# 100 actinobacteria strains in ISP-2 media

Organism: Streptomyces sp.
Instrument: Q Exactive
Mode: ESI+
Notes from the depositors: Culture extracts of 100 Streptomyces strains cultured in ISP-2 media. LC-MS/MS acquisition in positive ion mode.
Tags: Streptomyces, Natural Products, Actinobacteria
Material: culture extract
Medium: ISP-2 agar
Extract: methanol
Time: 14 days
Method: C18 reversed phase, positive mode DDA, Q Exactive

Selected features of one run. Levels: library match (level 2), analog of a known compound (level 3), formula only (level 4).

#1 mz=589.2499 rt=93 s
120.0807   30% "C8H10N+" / 121.0840   1% / 130.0498   2% / 149.0596   1% / 166.0862   100% "C9H12NO2+" / 167.0895   5% / 186.0913   2% / 232.0967   4% "C13H14NO3+" / 277.1180   1% / 278.1022   10% "C14H16NO5+" / 295.1287   59% "C14H19N2O5+" / 296.1322   5%
-> Composition C28H37N4O10+; not identified further. Likely class: Carboxylic acids and derivatives.

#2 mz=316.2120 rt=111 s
102.0913   100% "C5H12NO+" / 103.0947   3% / 115.0390   3% / 123.1167   21% "C9H15+ (C7H15NO5 lost)" / 124.1202   1% / 128.1069   3% / 130.0651   1% / 133.0497   2% / 152.0317   1% / 184.1695   3% / 188.0682   1% / 255.1589   1% / 316.2118   87% "precursor"
-> Likely formula C16H29NO5 ([M+H]+, ion C16H30NO5+).
Structure candidates for C16H29NO5 [M+H]+, most likely first: 0.11 COC(=O)CCC(=O)OCCN1C(C)(C)CC(O)CC1(C)C | 0.03 CC1(C)CC(OC(=O)CCCC(=O)O)CC(C)(C)N1CCO (in silico) | 0.03 COC(=O)CCC(=O)OC1CC(C)(C)N(CCO)C(C)(C)C1 (in silico) | 0.83 something else

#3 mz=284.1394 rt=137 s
126.0914   2% / 197.1284   4% / 223.1231   3% / 224.1757   3% / 225.1597   33% / 237.1021   9% "C15H13N2O+ (CH5NO lost)" / 242.1862   29% / 243.1340   2% / 249.1021   31% "C16H13N2O+ (H2O + NH3 lost)" / 250.1060   2% / 266.1288   6% "C16H16N3O+ (H2O lost)" / 267.1127   100% "C16H15N2O2+ (NH3 lost)" / 268.1161   9% / 284.1393   71% "precursor"
-> Composition C16H18N3O2+; not identified further.

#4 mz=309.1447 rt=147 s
103.0541   1% / 120.0807   96% "C8H10N+ (C7H11NO5 lost)" / 121.0648   4% "C8H9O+ (C7H12N2O4 lost)" / 121.0840   3% / 130.0498   6% "C5H8NO3+ (C10H13NO2 lost)" / 131.0491   3% / 163.0754   7% "C10H11O2+ (C5H10N2O3 lost)" / 180.1018   100% "C10H14NO2+ (C5H7NO3 lost)" / 181.1052   5% / 186.0912   7% "C12H12NO+ (C3H9NO4 lost)" / 232.0968   3% / 246.1124   4% "C14H16NO3+ (CH5NO2 lost)" / 292.1178   12% "C15H18NO5+ (NH3 lost)" / 309.1443   3% "precursor"
-> Likely formula C15H20N2O5 ([M+H]+, ion C15H21N2O5+). Likely class: Carboxylic acids and derivatives.
Structure candidates for C15H20N2O5 [M+H]+, most likely first: 0.23 COC(=O)C(Cc1ccccc1)NC(=O)CCC(N)C(=O)O (in silico) | 0.77 something else

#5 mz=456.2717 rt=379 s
111.1168   2% / 113.0597   2% / 121.0623   2% / 123.0415   8% / 123.0803   3% / 137.0573   11% / 155.0104   25% "C3H8O5P+" / 173.0208   2% / 193.0834   2% / 197.0783   3% / 209.0781   2% / 315.2530   100% "C18H35O4+ (C2H8NO4P lost)" / 316.2563   10% / 395.2190   4% "C18H36O7P+ (C2H7NO lost)"
-> Composition C20H43NO8P+; not identified further. Likely class: Glycerophospholipids.

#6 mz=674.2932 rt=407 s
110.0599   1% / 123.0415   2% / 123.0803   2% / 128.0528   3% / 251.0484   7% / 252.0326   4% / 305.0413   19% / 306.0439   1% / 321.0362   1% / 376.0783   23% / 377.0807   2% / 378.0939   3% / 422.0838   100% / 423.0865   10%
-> No confident match or formula.

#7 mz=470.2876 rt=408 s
111.1168   1% / 113.0596   2% / 123.0416   2% / 123.0804   3% / 155.0103   82% "C3H8O5P+" / 173.0210   4% "C3H10O6P+" / 198.0523   3% / 209.0782   2% / 216.0632   4% "C5H15NO6P+" / 329.2685   100% "C19H37O4+ (C2H8NO4P lost)" / 330.2718   10% / 409.2348   10% "C19H38O7P+ (C2H7NO lost)" / 410.2385   1% / 452.2770   1%
-> Composition C21H45NO8P+; not identified further. Likely class: Glycerophospholipids.

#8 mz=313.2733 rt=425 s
107.0854   4% "C8H11+" / 109.1012   25% "C8H13+" / 111.1168   5% "C8H15+" / 121.1011   5% "C9H13+ (C10H24O3 lost)" / 123.0415   5% / 123.0803   8% "C8H11O+ (C11H26O2 lost)" / 123.1169   14% "C9H15+ (C10H22O3 lost)" / 137.1323   5% "C10H17+ (C9H20O3 lost)" / 149.1325   5% "C11H17+ (C8H20O3 lost)" / 169.0860   7% / 181.0833   10% / 257.2471   7% "C16H33O2+ (C3H4O lost)" / 277.2161   6% / 313.2737   100% "precursor"
-> Composition C19H37O3+; not identified further.

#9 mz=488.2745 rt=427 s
113.0597   1% / 120.9660   4% / 123.0804   2% / 145.9978   2% / 164.0084   2% / 195.0028   3% / 325.2736   9% "C20H37O3+ (C2H7NNaO4P lost)" / 347.2560   2% / 365.2661   2% / 427.2221   23% "C20H37NaO6P+ (C2H7NO lost)" / 428.2250   3% / 445.2325   100% "C20H39NaO7P+ (C2H5N lost)" / 446.2358   13% / 488.2751   7% "precursor"
-> Likely formula C22H44NO7P ([M+Na]+, ion C22H44NNaO7P+).

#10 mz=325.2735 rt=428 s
107.0854   5% "C8H11+" / 109.1012   13% "C8H13+" / 111.1166   4% "C8H15+" / 121.1012   15% "C9H13+" / 123.0805   11% "C8H11O+" / 123.1167   4% "C9H15+" / 135.1168   8% "C10H15+ (C10H22O3 lost)" / 137.0961   4% "C9H13O+ (C11H24O2 lost)" / 139.1116   4% "C9H15O+ (C11H22O2 lost)" / 149.1325   4% "C11H17+ (C9H20O3 lost)" / 169.0858   4% "C9H13O3+ (C11H24 lost)" / 267.1592   3% / 279.2320   4% "C18H31O2+ (C2H6O lost)" / 325.2737   100% "precursor"
-> Composition C20H37O3+; not identified further.

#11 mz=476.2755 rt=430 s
109.0648   1% / 111.0804   2% / 113.0595   2% / 120.9660   5% / 123.0803   2% / 145.9978   2% "C2H6NNaO3P+" / 164.0082   2% "C2H8NNaO4P+" / 195.0029   2% "C3H9NaO6P+" / 313.2734   11% "C19H37O3+ (C2H7NNaO4P lost)" / 415.2217   23% "C19H37NaO6P+ (C2H7NO lost)" / 416.2256   2% / 433.2325   100% "C19H39NaO7P+ (C2H5N lost)" / 434.2358   13% / 476.2744   6% "precursor"
-> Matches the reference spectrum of LPE 16:0: C21H44NO7P, ion [M+Na]+. Belongs to lysophosphatidylethanolamine.

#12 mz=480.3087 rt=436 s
109.1011   4% / 111.0802   2% / 113.0596   2% / 115.0753   2% / 121.1012   3% / 123.0415   3% / 123.0803   5% "C8H11O+" / 135.1168   2% / 137.0572   2% / 308.2947   3% / 325.2737   22% "C20H37O3+ (C3H10NO4P lost)" / 326.2774   2% / 339.2893   100% "C21H39O3+ (C2H8NO4P lost)" / 340.2930   11%
-> [M+H]+ of LPE 18:1, C23H46NO7P (rule-based lipid annotation).

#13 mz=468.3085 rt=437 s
109.1012   3% / 111.1168   1% / 123.0416   1% / 123.1167   2% / 156.0420   2% / 230.0787   3% / 271.2632   2% / 296.2948   2% / 313.2737   100% "C19H37O3+ (C3H10NO4P lost)" / 314.2770   12% / 327.2894   90% "C20H39O3+ (C2H8NO4P lost)" / 328.2927   11% / 450.2979   1% / 468.3088   1% "precursor"
-> Lipid: LPE 17:0 (C22H46NO7P, [M+H]+).

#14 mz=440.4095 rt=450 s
109.1011   2% / 123.0416   8% / 123.0804   5% "C8H11O+" / 123.1167   3% "C9H15+" / 137.0571   3% / 237.1096   2% / 251.1257   3% / 283.2631   18% "C18H35O2+ (C9H19NO lost)" / 300.2896   13% "C18H38NO2+ (C9H16O lost)" / 311.1469   2% / 340.3210   65% "C21H42NO2+ (C6H12O lost)" / 341.3242   6% / 384.3473   2% / 440.4098   100% "precursor"
-> Likely formula C27H53NO3 ([M+H]+, ion C27H54NO3+). Likely class: Fatty Acyls.
Structure candidates for C27H53NO3 [M+H]+, most likely first: 0.21 CCCCCCCCCCCCCCCC(=O)OCCN1C(C)(C)CC(O)CC1(C)C (in silico) | 0.79 something else

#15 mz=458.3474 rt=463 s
121.0648   43% "C8H9O+" / 123.0415   9% / 133.0859   74% / 137.0571   5% / 147.0804   7% "C10H11O+" / 165.0910   67% "C10H13O2+" / 177.1120   12% / 209.1171   34% "C12H17O3+" / 227.1279   10% "C12H19O4+" / 247.2053   16% "C17H27O+" / 291.2317   30% / 315.1802   100% "C16H27O6+ (C9H21N lost)" / 316.1833   8% / 441.3208   9% "C25H45O6+ (NH3 lost)"
-> Likely formula C25H44O6 ([M+NH4]+, ion C25H48NO6+). Likely class: Benzene and substituted derivatives.
Structure candidates for C25H44O6 [M+NH4]+, most likely first: 0.43 CCCCCCC(C)(C)c1ccc(OCCOCCOCCOCCOCCO)cc1 | 0.11 CCCCCCCCCc1ccc(OCCOCCOCCOCCOCCO)cc1 | 0.04 CCCCCC(C)(CC)c1ccc(OCCOCCOCCOCCOCCO)cc1 | 0.04 CCC(C)CCC(CC)c1ccc(OCCOCCOCCOCCOCCO)cc1 | 0.38 something else

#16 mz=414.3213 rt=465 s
113.0595   6% "C6H9O2+" / 119.0855   31% "C9H11+" / 121.0648   36% "C8H9O+" / 123.0416   5% / 123.0803   6% "C8H11O+" / 133.0859   30% / 165.0910   55% "C10H13O2+" / 177.1120   8% / 183.1013   5% "C10H15O3+" / 209.0780   7% / 209.1171   19% "C12H17O3+" / 271.1538   100% "C14H23O5+ (C9H21N lost)" / 272.1576   8% / 291.2316   8%
-> Likely formula C23H40O5 ([M+NH4]+, ion C23H44NO5+).
Structure candidates for C23H40O5 [M+NH4]+, most likely first: 0.08 CCCCCCC(C)(C)c1ccc(OCCOCCOCCOCCO)cc1 | 0.06 nonoxynol 4, CCCCCCCCCc1ccc(OCCOCCOCCOCCO)cc1 | 0.86 something else

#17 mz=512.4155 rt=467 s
109.1012   2% / 123.0417   3% / 123.0803   2% / 130.0862   3% / 133.0859   100% "C6H13O3+" / 134.0891   3% / 177.1121   24% "C8H17O4+" / 195.1222   2% / 221.1384   4% / 239.1489   6% "C10H23O6+" / 283.1750   6% "C12H27O7+" / 327.2014   31% "C14H31O8+ (C12H27N lost)" / 328.2043   2% / 356.3244   2%
-> Likely formula C26H54O8 ([M+NH4]+, ion C26H58NO8+). Likely class: Organooxygen compounds.
Structure candidates for C26H54O8 [M+NH4]+, most likely first: 0.38 Dodecylheptaglycol, CCCCCCCCCCCCOCCOCCOCCOCCOCCOCCOCCO | 0.04 CCCCCCCCCCC(C)OCCOCCOCCOCCOCCOCCOCCO (in silico) | 0.04 CCCCCCCC(CCCC)OCCOCCOCCOCCOCCOCCOCCO | 0.54 something else

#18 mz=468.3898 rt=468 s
123.0804   3% / 130.0862   3% / 133.0859   100% / 134.0892   3% / 177.1121   34% / 195.1226   8% "C8H19O5+" / 239.1489   8% "C10H23O6+" / 283.1750   66% "C12H27O7+ (C12H27N lost)" / 284.1783   6% / 311.2942   9% / 327.2893   5% / 328.3210   7% / 368.3522   37% "C23H46NO2+ (CH8O5 lost)" / 369.3554   4%
-> Composition C24H54NO7+; not identified further. Likely class: Organooxygen compounds.

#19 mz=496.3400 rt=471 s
101.0597   6% "C5H9O2+" / 109.1011   7% "C8H13+" / 113.0596   7% "C6H9O2+" / 115.0753   5% "C6H11O2+" / 123.0416   14% / 123.0804   13% "C8H11O+" / 133.0858   8% / 155.0102   9% "C3H8O5P+" / 169.0856   4% "C9H13O3+" / 283.1750   7% / 324.3257   8% "C21H42NO+ (C3H9O6P lost)" / 341.3053   24% "C21H41O3+ (C3H10NO4P lost)" / 355.3206   100% "C22H43O3+ (C2H8NO4P lost)" / 356.3239   16%
-> Fragments are those of a lysophosphatidylethanolamine. Mass fits LPE 19:0, C24H50NO7P, as [M+H]+. The spectrum gives chain length, not branching or attachment site.

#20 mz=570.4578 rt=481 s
123.0415   4% / 123.0803   2% / 130.0863   4% / 131.0703   4% / 133.0858   100% "C6H13O3+" / 134.0892   3% / 137.0574   2% / 175.0965   1% / 177.1120   30% "C8H17O4+" / 221.1380   4% "C10H21O5+" / 239.1487   2% / 283.1748   6% "C12H27O7+" / 327.2011   4% "C14H31O8+" / 371.2275   16% "C16H35O9+ (C13H29N lost)"
-> Likely formula C29H60O9 ([M+NH4]+, ion C29H64NO9+). Likely class: Organooxygen compounds.
Structure candidates for C29H60O9 [M+NH4]+, most likely first: 0.27 CCCCCCCCCCCC(C)OCCOCCOCCOCCOCCOCCOCCOCCO | 0.18 CCCCCCCCCCCCCOCCOCCOCCOCCOCCOCCOCCOCCO | 0.55 something else

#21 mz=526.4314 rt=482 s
123.0415   2% / 123.0802   2% / 130.0863   4% / 131.0703   2% / 133.0859   100% / 134.0893   3% / 177.1121   24% / 178.1154   1% / 195.1228   2% / 221.1383   3% / 239.1488   7% "C10H23O6+" / 283.1749   6% "C12H27O7+" / 327.2013   29% "C14H31O8+ (C13H29N lost)" / 328.2045   3%
-> Likely formula C27H56O8 ([M+NH4]+, ion C27H60NO8+).
Structure candidates for C27H56O8 [M+NH4]+, most likely first: 0.17 CCCCCCCCCCCCCOCCOCCOCCOCCOCCOCCOCCO | 0.09 CCCCCCCCCCCC(C)OCCOCCOCCOCCOCCOCCOCCO (in silico) | 0.74 something else

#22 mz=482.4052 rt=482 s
123.0416   4% / 123.0804   3% / 130.0862   4% / 133.0859   100% / 134.0892   2% / 151.0965   2% / 177.1121   37% / 195.1226   8% "C8H19O5+" / 221.1383   2% / 239.1490   9% "C10H23O6+" / 283.1750   69% "C12H27O7+ (C13H29N lost)" / 284.1782   6% / 341.3047   3% / 441.2968   2%
-> Likely formula C25H52O7 ([M+NH4]+, ion C25H56NO7+).
Structure candidates for C25H52O7 [M+NH4]+, most likely first: 0.24 CCCCCCCCCCCCCOCCOCCOCCOCCOCCOCCO | 0.08 CCCCCCCCCCCC(C)OCCOCCOCCOCCOCCOCCO (in silico) | 0.68 something else

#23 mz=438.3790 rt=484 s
101.0598   2% / 109.1011   2% / 123.0414   3% / 123.0804   3% / 130.0861   2% / 133.0859   93% / 134.0892   4% / 151.0965   9% "C6H15O4+" / 177.1121   13% / 195.1227   8% "C8H19O5+" / 209.0782   2% / 239.1488   100% "C10H23O6+ (C13H29N lost)" / 240.1520   7% / 267.1205   2%
-> Likely formula C23H48O6 ([M+NH4]+, ion C23H52NO6+). Likely class: Organooxygen compounds.
Structure candidates for C23H48O6 [M+NH4]+, most likely first: 0.13 2-[2-[2-[2-(2-tridecoxyethoxy)ethoxy]ethoxy]ethoxy]ethanol, CCCCCCCCCCCCCOCCOCCOCCOCCOCCO | 0.12 CCCCCCCCCCCC(C)OCCOCCOCCOCCOCCO (in silico) | 0.75 something else

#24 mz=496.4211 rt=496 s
123.0415   8% / 123.0804   5% "C8H11O+" / 130.0862   4% / 133.0858   100% / 137.0573   5% / 151.0963   3% / 177.1121   31% / 181.0832   3% / 195.1227   8% "C8H19O5+" / 209.0782   3% / 239.1489   8% "C10H23O6+" / 283.1750   58% "C12H27O7+" / 284.1787   5% / 455.3126   3%
-> Likely formula C26H54O7 ([M+NH4]+, ion C26H58NO7+).
Structure candidates for C26H54O7 [M+NH4]+, most likely first: 0.43 3,6,9,12,15,18-Hexaoxadotriacontan-1-ol, CCCCCCCCCCCCCCOCCOCCOCCOCCOCCOCCO | 0.07 CCCCCCCCCCCCC(C)OCCOCCOCCOCCOCCOCCO (in silico) | 0.50 something else

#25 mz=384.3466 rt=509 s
109.1012   13% "C8H13+" / 111.1168   11% "C8H15+" / 121.1011   8% "C9H13+" / 123.0416   10% / 123.1167   8% "C9H15+" / 135.1168   16% "C10H15+" / 137.0573   9% / 149.1325   13% "C11H17+" / 163.1480   7% "C12H19+" / 255.1202   15% / 303.3044   37% "C22H39+ (CH7NO3 lost)" / 321.3152   43% "C22H41O+ (CH5NO2 lost)" / 338.3415   100% "C22H44NO+ (CH2O2 lost)" / 339.3454   13%
-> Likely formula C23H45NO3 ([M+H]+, ion C23H46NO3+).
Structure candidates for C23H45NO3 [M+H]+, most likely first: 0.12 23-amino-23-oxotricosanoic acid, NC(=O)CCCCCCCCCCCCCCCCCCCCCC(=O)O | 0.88 something else

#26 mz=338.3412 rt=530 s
100.0756   16% / 109.1012   33% "C8H13+" / 111.0804   19% / 111.1167   36% "C8H15+" / 114.0913   22% "C6H12NO+" / 121.1011   24% "C9H13+" / 123.1168   19% "C9H15+" / 128.1070   14% "C7H14NO+" / 135.1167   40% "C10H15+" / 149.1325   32% "C11H17+ (C11H27NO lost)" / 163.1480   21% "C12H19+ (C10H25NO lost)" / 303.3044   60% "C22H39+ (H2O + NH3 lost)" / 321.3150   58% "C22H41O+ (NH3 lost)" / 338.3416   100% "precursor"
-> Lipid FA 22:1 amide (C22H43NO, [M+H]+), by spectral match. Class: fatty acid amide.
